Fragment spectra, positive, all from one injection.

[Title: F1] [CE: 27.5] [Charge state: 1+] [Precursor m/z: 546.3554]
60.0816	16% C3H10N+
71.0737	6%
86.0971	48% C5H12N+
98.9847	4% H4O4P+
104.1074	90% C5H14NO+
125.0000	25% C2H6O4P+
184.0734	100% C5H15NO4P+
528.3441	7%
546.3555	19% C28H53NO7P+ (precursor)
END
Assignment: lysophosphatidylcholine; LPC 20:3; C28H52NO7P; [M+H]+. The chain is known only by its carbons and double bonds.

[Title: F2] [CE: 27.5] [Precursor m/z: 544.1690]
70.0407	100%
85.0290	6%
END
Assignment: Unassigned.

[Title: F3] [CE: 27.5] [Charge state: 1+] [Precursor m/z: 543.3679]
55.0551	27% C4H7+
67.0550	43% C5H7+
79.0549	34% C6H7+
81.0705	43% C6H9+
91.0547	32% C7H7+
93.0703	28% C7H9+
95.0860	29% C7H11+
131.0855	26% C10H11+
525.3573	32% C33H49O5+ loss of H2O
543.3675	100% C33H51O6+ (precursor)
END
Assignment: Composition C33H51O6+; not identified further. Confidence 0.98.

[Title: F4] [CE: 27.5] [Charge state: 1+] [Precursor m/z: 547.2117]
107.0495	100% C7H7O+
121.0286	85% C7H5O2+
129.0699	17% C10H9+
145.0648	33% C10H9O+
157.0649	23% C11H9O+
159.0804	12% C11H11O+
211.0752	19% C14H11O2+
357.1485	38% C24H21O3+
517.2007	16% C34H29O5+ loss of CH2O
547.2115	32% C35H31O6+ (precursor)
END
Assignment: Composition C35H31O6+; not identified further. Confidence 0.94.

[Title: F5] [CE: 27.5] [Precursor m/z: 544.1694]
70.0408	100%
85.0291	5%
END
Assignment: No annotation.

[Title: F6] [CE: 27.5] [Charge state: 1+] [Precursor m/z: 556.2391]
91.0548	33% C7H7+
103.0546	27% C8H7+
119.0493	48% C8H7O+
131.0492	50% C9H7O+
137.0597	100% C8H9O2+
161.0597	30% C10H9O2+
163.0754	56% C10H11O2+
175.0755	27% C11H11O2+
179.0703	24% C10H11O3+
309.1118	24%
END
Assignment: Composition C26H38NO12+; not identified further. Confidence 1.00.

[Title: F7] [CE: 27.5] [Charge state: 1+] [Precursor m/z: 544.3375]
60.0816	5%
69.0705	4%
81.0705	4% C6H9+
86.0971	20% C5H12N+
95.0861	4% C7H11+
104.1074	100% C5H14NO+
146.9819	12% C2H5NaO4P+
485.2640	56% C23H43NaO7P+ loss of C3H9N
544.3370	14% C26H52NNaO7P+ (precursor)
END
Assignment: LPC 18:1, C26H52NO7P, [M+Na]+ (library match). Compound class: lysophosphatidylcholine.

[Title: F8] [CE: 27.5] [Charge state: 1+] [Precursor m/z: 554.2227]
81.0341	5% C5H5O+
85.0289	5% C4H5O2+
95.0496	5% C6H7O+
97.0289	5% C5H5O2+
107.0495	26% C7H7O+
121.0286	100% C7H5O2+
139.0389	19% C7H7O3+
265.0708	10% C13H13O6+
283.0809	31%
END
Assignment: Ion C26H36NO12+, likely [M+NH4]+ of C26H32O12; structure open. Class: Organooxygen compounds. Confidence 0.98.

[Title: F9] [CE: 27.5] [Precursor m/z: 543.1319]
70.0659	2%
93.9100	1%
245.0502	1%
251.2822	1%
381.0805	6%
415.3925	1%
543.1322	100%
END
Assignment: Unassigned.

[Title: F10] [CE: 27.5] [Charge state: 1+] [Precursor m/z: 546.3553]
60.0816	6% C3H10N+
86.0971	34% C5H12N+
125.0000	23% C2H6O4P+
184.0734	100% C5H15NO4P+
END
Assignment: lysophosphatidylcholine; LPC 20:3; C28H52NO7P; [M+H]+.

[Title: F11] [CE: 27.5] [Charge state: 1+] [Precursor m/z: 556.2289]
96.0812	28% C6H10N+
110.0967	47% C7H12N+
120.0810	36% C8H10N+
138.0913	57% C8H12NO+
166.0863	100% C9H12NO2+
265.0968	30%
359.1229	40% C15H21NO9+•
464.1813	32% C22H28N2O9+•
492.1762	65%
524.2023	29%
END
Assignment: Ion C28H34N3O9+, likely [M+H]+ of C28H33N3O9; structure open. Class: Tetrapyrroles and derivatives. Confidence 0.92.

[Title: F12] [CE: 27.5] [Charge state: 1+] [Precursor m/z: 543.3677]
67.0550	42% C5H7+
79.0549	52% C6H7+
81.0705	39% C6H9+
93.0703	64% C7H9+
95.0860	46% C7H11+
107.0858	39% C8H11+
135.1168	45% C10H15+
163.1116	53% C11H15O+
227.1276	100% C12H19O4+
543.3676	67% C33H51O6+ (precursor)
END
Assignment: Composition C33H51O6+; not identified further. Confidence 0.94.

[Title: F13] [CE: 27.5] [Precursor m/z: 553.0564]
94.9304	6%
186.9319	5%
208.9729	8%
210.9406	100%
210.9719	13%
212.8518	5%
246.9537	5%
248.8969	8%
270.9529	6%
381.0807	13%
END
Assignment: Unknown.

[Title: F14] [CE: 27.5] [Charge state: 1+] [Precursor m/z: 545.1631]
70.0659	10%
81.0342	10% C5H5O+
107.0495	57% C7H7O+
121.0286	100% C7H5O2+
139.0389	12% C7H7O3+
157.0471	45% C5H10NaO4+
305.0629	43%
429.1156	22% C20H22NaO9+
439.1208	11%
545.1624	79% C25H30NaO12+ (precursor)
END
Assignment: Ion C25H30NaO12+, likely [M+Na]+ of C25H30O12; structure open. Confidence 0.97.

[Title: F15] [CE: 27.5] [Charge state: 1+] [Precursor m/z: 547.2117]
91.0548	54% C7H7+
107.0496	100% C7H7O+
131.0494	61% C9H7O+
131.0857	30% C10H11+
145.0647	34% C10H9O+
157.0648	32% C11H9O+
159.0806	50% C11H11O+
499.1905	33% C34H27O4+ loss of CH4O2
517.2012	31% C34H29O5+ loss of CH2O
529.2006	55%
END
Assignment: Composition C35H31O6+; not identified further. Confidence 0.94.

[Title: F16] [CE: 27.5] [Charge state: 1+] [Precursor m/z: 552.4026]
60.0817	16% C3H10N+
70.0198	6%
71.0737	6%
86.0971	43% C5H12N+
104.1074	97% C5H14NO+
125.0001	22% C2H6O4P+
184.0734	100% C5H15NO4P+
534.3917	9% C28H57NO6P+ loss of H2O
552.4033	27% C28H59NO7P+ (precursor)
END
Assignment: [M+H]+ of LPC 20:0, C28H58NO7P (rule-based lipid annotation). Branching and the place of the chain on the backbone are not determined.

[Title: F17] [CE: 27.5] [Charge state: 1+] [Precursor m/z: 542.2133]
70.0659	22% C4H8N+
96.0813	24% C6H10N+
110.0967	38% C7H12N+
120.0810	30% C8H10N+
138.0913	51% C8H12NO+
166.0862	100% C9H12NO2+
339.0977	24% C18H15N2O5+
359.1236	39% C18H19N2O6+
464.1825	32% C25H26N3O6+ loss of C2H6O3
492.1762	57%
END
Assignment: Ion C27H32N3O9+, likely [M+H]+ of C27H31N3O9; structure open. Confidence 0.95.

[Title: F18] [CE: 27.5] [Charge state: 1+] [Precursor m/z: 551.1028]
69.0342	6% C4H5O+
81.0341	8% C5H5O+
85.0290	13% C4H5O2+
87.0082	5% C3H3O3+
97.0288	5% C5H5O2+
107.0494	5%
109.0287	7% C6H5O2+
127.0390	9% C6H7O3+
159.0288	4% C6H7O5+
303.0496	100%
END
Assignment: Neutral formula C24H22O15 ([M+H]+); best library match Quercetin 3-O-malonylglucoside, SMILES O=C(O)CC(=O)OCC1OC(Oc2c(-c3ccc(O)c(O)c3)oc3cc(O)cc(O)c3c2=O)C(O)C(O)C1O. Regioisomers cannot be ruled out by MS2. (Phenylpropanoids and polyketides > Flavonoids).

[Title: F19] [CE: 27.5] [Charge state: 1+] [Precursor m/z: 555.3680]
67.0550	84% C5H7+
79.0549	100% C6H7+
81.0705	76% C6H9+
91.0548	90% C7H7+
93.0704	72% C7H9+
95.0860	47% C7H11+
105.0702	83% C8H9+
119.0857	49% C9H11+
275.2004	85% C18H27O2+
555.3676	88% C34H51O6+ (precursor)
END
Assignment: Composition C34H51O6+; not identified further. Confidence 0.98.

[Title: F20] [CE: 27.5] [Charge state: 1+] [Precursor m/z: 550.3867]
60.0816	19% C3H10N+
71.0738	7%
86.0971	54% C5H12N+
98.9847	4% H4O4P+
104.1074	100% C5H14NO+
125.0000	30% C2H6O4P+
184.0734	98% C5H15NO4P+
532.3763	8% C28H55NO6P+ loss of H2O
550.3865	23% C28H57NO7P+ (precursor)
END
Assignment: [M+H]+ of LPC 20:1, C28H56NO7P (rule-based lipid annotation). The chain is known only by its carbons and double bonds.

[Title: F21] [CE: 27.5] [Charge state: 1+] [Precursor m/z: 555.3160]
67.0550	47% C5H7+
69.0342	45% C4H5O+
81.0705	100% C6H9+
85.0290	81% C4H5O2+
93.0703	47% C7H9+
95.0860	70% C7H11+
107.0859	57% C8H11+
109.1015	57% C8H13+
127.0391	46% C6H7O3+
289.2526	70% C20H33O+
END
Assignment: Composition C29H47O10+; not identified further. Class: Prenol lipids. Confidence 0.93.

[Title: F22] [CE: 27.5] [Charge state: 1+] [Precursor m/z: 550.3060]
85.0289	5% C4H5O2+
87.0446	7% C4H7O2+
89.0602	100% C4H9O2+
107.0493	6% C7H7O+
121.0286	7% C7H5O2+
133.0859	61% C6H13O3+
177.1121	27% C8H17O4+
283.1748	6%
371.2273	52%
388.2325	6%
END
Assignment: Ion C22H48NO14+, likely [M+NH4]+ of C22H44O14; structure open. Class: Organooxygen compounds. Confidence 0.97.
Ranked candidates for C22H44O14 [M+NH4]+: 0.20 OCCOCCOCCOCCOCCOCCOCCOCCOC1OC(CO)C(O)C(O)C1O (in silico); 0.80 something else

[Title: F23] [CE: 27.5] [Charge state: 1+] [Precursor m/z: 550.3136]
60.0816	7% C3H10N+
86.0970	32% C5H12N+
104.1074	8% C5H14NO+
125.0000	22% C2H6O4P+
184.0734	100% C5H15NO4P+
END
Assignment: Composition C26H49NO9P+; not identified further. Class: Glycerophospholipids. Confidence 0.93.

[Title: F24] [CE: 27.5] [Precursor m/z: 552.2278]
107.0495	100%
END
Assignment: Not annotated.

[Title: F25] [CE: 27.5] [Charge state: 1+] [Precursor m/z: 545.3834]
67.0550	79% C5H7+
79.0549	47% C6H7+
81.0705	63% C6H9+
91.0547	36% C7H7+
93.0704	43% C7H9+
95.0860	46% C7H11+
105.0702	36% C8H9+
107.0858	33% C8H11+
527.3730	65% C33H51O5+ loss of H2O
545.3834	100% C33H53O6+ (precursor)
END
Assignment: Composition C33H53O6+; not identified further. Confidence 0.94.

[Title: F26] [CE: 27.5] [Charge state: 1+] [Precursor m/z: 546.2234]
107.0494	96% C7H7O+
130.0651	62% C9H8N+
146.0599	53% C9H8NO+
188.0704	100% C11H10NO2+
205.0970	23% C11H13N2O2+
234.0912	15% C16H12NO+
294.1121	68%
311.1385	44%
334.1394	14%
440.1814	31% C23H26N3O6+
END
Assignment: Ion C30H32N3O7+, likely [M+H]+ of C30H31N3O7; structure open. Class: Carboxylic acids and derivatives. Confidence 0.96.

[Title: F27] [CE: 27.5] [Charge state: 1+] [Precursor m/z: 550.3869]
60.0817	6% C3H10N+
86.0971	31% C5H12N+
125.0001	21% C2H6O4P+
184.0735	100% C5H15NO4P+
END
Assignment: Lipid: LPC 20:1 (C28H56NO7P, [M+H]+). The chain is known only by its carbons and double bonds.

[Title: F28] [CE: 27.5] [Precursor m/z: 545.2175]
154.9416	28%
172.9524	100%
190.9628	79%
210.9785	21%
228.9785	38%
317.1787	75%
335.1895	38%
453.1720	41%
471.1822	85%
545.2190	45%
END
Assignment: No confident match or formula.

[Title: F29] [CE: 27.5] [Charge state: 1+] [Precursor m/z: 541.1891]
69.0342	4% C4H5O+
97.0288	5% C5H5O2+
107.0495	73% C7H7O+
127.0390	4% C6H7O3+
157.0471	6% C5H10NaO4+
273.0948	5% C10H18NaO7+
301.0893	28% C11H18NaO8+
425.1409	13%
435.1472	6% C16H28NaO12+
541.1890	100% C23H34NaO13+ (precursor)
END
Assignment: Ion C23H34NaO13+, likely [M+Na]+ of C23H34O13; structure open. Confidence 0.97.

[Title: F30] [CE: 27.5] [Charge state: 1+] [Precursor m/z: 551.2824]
67.0549	1% C5H7+
81.0705	1% C6H9+
95.0861	1% C7H11+
148.1406	1%
199.0223	1% C6H8NaO6+
337.2723	1% C19H38NaO3+
375.2505	10% C21H36NaO4+
402.3017	1%
417.2640	1% C25H37O5+
551.2828	100% C27H44NaO10+ (precursor)
END
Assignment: Composition C27H44NaO10+; not identified further. Confidence 0.97.

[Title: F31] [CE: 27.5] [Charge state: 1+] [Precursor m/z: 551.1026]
69.0342	7% C4H5O+
81.0341	8% C5H5O+
85.0290	12% C4H5O2+
87.0082	5% C3H3O3+
109.0287	7% C6H5O2+
127.0391	9% C6H7O3+
153.0181	4% C7H5O4+
159.0288	5% C6H7O5+
229.0494	4% C13H9O4+
303.0496	100%
END
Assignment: [M+H]+, C24H22O15, O=C(O)CC(=O)OCC1OC(Oc2c(-c3ccc(O)c(O)c3)oc3cc(O)cc(O)c3c2=O)C(O)C(O)C1O, Quercetin 3-O-malonylglucoside [level 2] Isomers are not excluded. Belongs to Flavonoids.

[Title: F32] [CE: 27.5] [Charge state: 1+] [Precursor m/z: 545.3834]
67.0550	79% C5H7+
79.0549	47% C6H7+
81.0705	63% C6H9+
91.0547	36% C7H7+
93.0704	43% C7H9+
95.0860	46% C7H11+
105.0702	36% C8H9+
107.0858	33% C8H11+
527.3730	65% C33H51O5+ loss of H2O
545.3834	100% C33H53O6+ (precursor)
END
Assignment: Composition C33H53O6+; not identified further. Confidence 0.94.

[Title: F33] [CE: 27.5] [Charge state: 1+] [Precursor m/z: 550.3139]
60.0816	6% C3H10N+
86.0971	28% C5H12N+
104.1075	6% C5H14NO+
125.0000	20% C2H6O4P+
184.0734	100% C5H15NO4P+
END
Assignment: Composition C26H49NO9P+; not identified further. Class: Glycerophospholipids. Confidence 0.93.

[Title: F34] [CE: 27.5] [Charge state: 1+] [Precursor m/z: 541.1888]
107.0495	87% C7H7O+
211.0939	4% C9H16NaO4+
273.0943	100% C10H18NaO7+
435.1473	5% C16H28NaO12+
541.1890	50% C23H34NaO13+ (precursor)
END
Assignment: Ion C23H34NaO13+, likely [M+Na]+ of C23H34O13; structure open. Class: Organooxygen compounds. Confidence 0.96.

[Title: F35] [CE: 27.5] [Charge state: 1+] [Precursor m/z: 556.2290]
108.0811	26% C7H10N+
110.0967	51% C7H12N+
120.0809	35% C8H10N+
138.0913	59% C8H12NO+
166.0863	100% C9H12NO2+
265.0973	32% C16H13N2O2+
339.0971	29%
359.1233	37% C15H21NO9+•
464.1812	40% C22H28N2O9+•
492.1765	81% C26H26N3O7+ loss of C2H8O2
END
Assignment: Ion C28H34N3O9+, likely [M+H]+ of C28H33N3O9; structure open. Class: Tetrapyrroles and derivatives. Confidence 0.92.

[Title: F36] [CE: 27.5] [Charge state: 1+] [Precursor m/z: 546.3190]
81.0705	15% C6H9+
93.0705	9% C7H9+
95.0861	11% C7H11+
119.0858	12% C9H11+
123.0807	18% C8H11O+
133.1014	10% C10H13+
135.0804	9% C9H11O+
179.1430	22% C12H19O+
331.2632	13% C22H35O2+
405.3001	100% C25H41O4+
END
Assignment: Composition C27H49NO8P+; not identified further. Class: Glycerophospholipids. Confidence 0.96.

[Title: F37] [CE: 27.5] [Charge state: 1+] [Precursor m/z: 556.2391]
70.0659	100%
72.0816	32%
86.0971	48%
91.0548	26% C7H7+
103.0547	31% C8H7+
119.0493	31% C8H7O+
131.0493	77% C9H7O+
137.0598	65% C8H9O2+
161.0597	42% C10H9O2+
163.0752	26% C10H11O2+
END
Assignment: Composition C26H38NO12+; not identified further. Confidence 1.00.

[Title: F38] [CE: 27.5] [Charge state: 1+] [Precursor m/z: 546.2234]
107.0495	97% C7H7O+
130.0651	67% C9H8N+
146.0599	55% C9H8NO+
188.0705	100% C11H10NO2+
205.0971	22% C11H13N2O2+
234.0913	16% C16H12NO+
294.1121	67%
311.1387	47%
334.1390	15%
440.1816	33% C23H26N3O6+
END
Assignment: Ion C30H32N3O7+, likely [M+H]+ of C30H31N3O7; structure open. Class: Carboxylic acids and derivatives. Confidence 0.96.

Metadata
Source given for the study: Cucurbita moschata
Mass spectrometer: Q Exactive
Dataset: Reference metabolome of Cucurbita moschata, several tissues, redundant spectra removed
